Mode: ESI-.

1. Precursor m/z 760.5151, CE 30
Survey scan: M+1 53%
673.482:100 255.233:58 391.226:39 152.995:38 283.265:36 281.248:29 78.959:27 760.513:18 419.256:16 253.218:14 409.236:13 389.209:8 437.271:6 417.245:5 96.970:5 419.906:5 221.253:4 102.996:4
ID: [M-H]- of PS 34:1, C40H76NO10P (rule-based lipid annotation). RT 2.4 min.
Peak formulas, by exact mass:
m/z 78.959 O3P-
m/z 96.970 H2O4P-
m/z 152.995 C3H6O5P-
m/z 253.218 C16H29O2-
m/z 255.233 C16H31O2-
m/z 281.248 C18H33O2-
m/z 283.265 C18H35O2-
m/z 419.256 C21H40O6P-
m/z 760.513 precursor

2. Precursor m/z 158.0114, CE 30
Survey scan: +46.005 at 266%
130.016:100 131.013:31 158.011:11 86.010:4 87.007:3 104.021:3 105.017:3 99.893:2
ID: Not annotated. RT 2.3 min.

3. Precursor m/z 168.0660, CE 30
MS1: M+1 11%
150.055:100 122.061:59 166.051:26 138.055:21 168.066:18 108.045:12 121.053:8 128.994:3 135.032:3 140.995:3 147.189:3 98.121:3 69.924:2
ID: Putatively pyridoxine (C8H11NO3, [M-H]-): c1nc(C)c(O)c(CO)c1CO. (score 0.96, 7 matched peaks). RT 2.7 min.
Peak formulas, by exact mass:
m/z 108.045 C6H6NO- loss of C2H4O2
m/z 122.061 C7H8NO- loss of CH2O2
m/z 138.055 C7H8NO2- loss of CH2O
m/z 150.055 C8H8NO2- loss of H2O
m/z 168.066 precursor

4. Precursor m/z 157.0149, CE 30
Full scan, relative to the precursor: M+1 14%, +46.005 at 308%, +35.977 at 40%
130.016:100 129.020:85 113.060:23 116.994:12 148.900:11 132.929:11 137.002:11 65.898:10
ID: Unknown. RT 2.3 min.

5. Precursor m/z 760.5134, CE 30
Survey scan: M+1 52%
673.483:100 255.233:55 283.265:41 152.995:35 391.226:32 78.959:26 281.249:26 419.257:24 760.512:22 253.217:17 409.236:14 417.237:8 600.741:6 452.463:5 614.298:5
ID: phosphatidylserine; PS 34:1; C40H76NO10P; [M-H]-. RT 2.6 min.
Peak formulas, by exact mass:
m/z 78.959 O3P-
m/z 152.995 C3H6O5P-
m/z 253.217 C16H29O2-
m/z 255.233 C16H31O2-
m/z 281.249 C18H33O2-
m/z 283.265 C18H35O2-
m/z 419.257 C21H40O6P-
m/z 760.512 precursor

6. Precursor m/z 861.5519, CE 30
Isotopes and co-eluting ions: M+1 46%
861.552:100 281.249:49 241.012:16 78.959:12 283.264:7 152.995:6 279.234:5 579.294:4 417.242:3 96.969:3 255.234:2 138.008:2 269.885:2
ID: Lipid: PI 18:1_18:1 (C45H83O13P, [M-H]-). Chain lengths come from the fragments; sn-positions and double-bond positions are open. RT 2.6 min.
Peak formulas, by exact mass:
m/z 78.959 O3P-
m/z 96.969 H2O4P-
m/z 152.995 C3H6O5P-
m/z 279.234 C18H31O2-
m/z 281.249 C18H33O2-
m/z 283.264 C18H35O2-
m/z 579.294 C27H48O11P-
m/z 861.552 precursor

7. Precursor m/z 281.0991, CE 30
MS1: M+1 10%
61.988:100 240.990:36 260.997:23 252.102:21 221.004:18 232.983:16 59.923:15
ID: No annotation. RT 2.2 min.

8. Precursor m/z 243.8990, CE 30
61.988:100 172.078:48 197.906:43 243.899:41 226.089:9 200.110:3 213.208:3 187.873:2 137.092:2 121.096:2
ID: Unknown. RT 2.1 min.

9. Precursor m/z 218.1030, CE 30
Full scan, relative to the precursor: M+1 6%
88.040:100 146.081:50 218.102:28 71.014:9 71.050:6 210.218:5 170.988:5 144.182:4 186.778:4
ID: C9H17NO5, seen as [M-H]-; assigned to pantothenic acid, CC(C)(CO)C(O)C(=O)NCCC(=O)O. Confidence 0.97. RT 2.3 min.
Peak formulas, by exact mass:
m/z 71.014 C3H3O2- loss of C6H13NO3
m/z 71.050 C4H7O- (*C(C)(C)CO)
m/z 88.040 C3H6NO2- loss of C6H10O3
m/z 146.081 C6H12NO3- (*NC(=O)C(O)C(C)(C)CO)
m/z 218.102 precursor
Structure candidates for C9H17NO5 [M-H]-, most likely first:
pantothenic acid, CC(C)(CO)C(O)C(=O)NCCC(=O)O 97%
something else 3%

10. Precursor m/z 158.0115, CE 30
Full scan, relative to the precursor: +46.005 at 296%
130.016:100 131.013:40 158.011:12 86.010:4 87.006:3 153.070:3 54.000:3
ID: Unassigned. RT 2.2 min.

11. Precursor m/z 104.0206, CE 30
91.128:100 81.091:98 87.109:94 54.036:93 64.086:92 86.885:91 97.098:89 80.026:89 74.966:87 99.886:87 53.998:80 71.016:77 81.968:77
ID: Unknown. RT 2.4 min.

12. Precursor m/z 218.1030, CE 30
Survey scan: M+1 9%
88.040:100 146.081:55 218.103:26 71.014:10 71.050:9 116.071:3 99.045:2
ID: Neutral formula C9H17NO5 ([M-H]-); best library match pantothenic acid, SMILES CC(C)(CO)C(O)C(=O)NCCC(=O)O. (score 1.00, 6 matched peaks). RT 2.2 min.
Peak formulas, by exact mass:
m/z 71.014 C3H3O2- loss of C6H13NO3
m/z 71.050 C4H7O- (*C(C)(C)CO)
m/z 88.040 C3H6NO2- loss of C6H10O3
m/z 99.045 C5H7O2- loss of C4H9NO3
m/z 116.071 C5H10NO2- loss of C4H6O3
m/z 146.081 C6H12NO3- (*NC(=O)C(O)C(C)(C)CO)
m/z 218.103 precursor

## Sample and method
Acquired on: Thermo Q Exactive HF hybrid Orbitrap
This injection: run type: pooled QC; material: HEK cells; chromatography: HILIC; XBridge BEH Amide (100 x 2.1mm,2.5um)
Dataset: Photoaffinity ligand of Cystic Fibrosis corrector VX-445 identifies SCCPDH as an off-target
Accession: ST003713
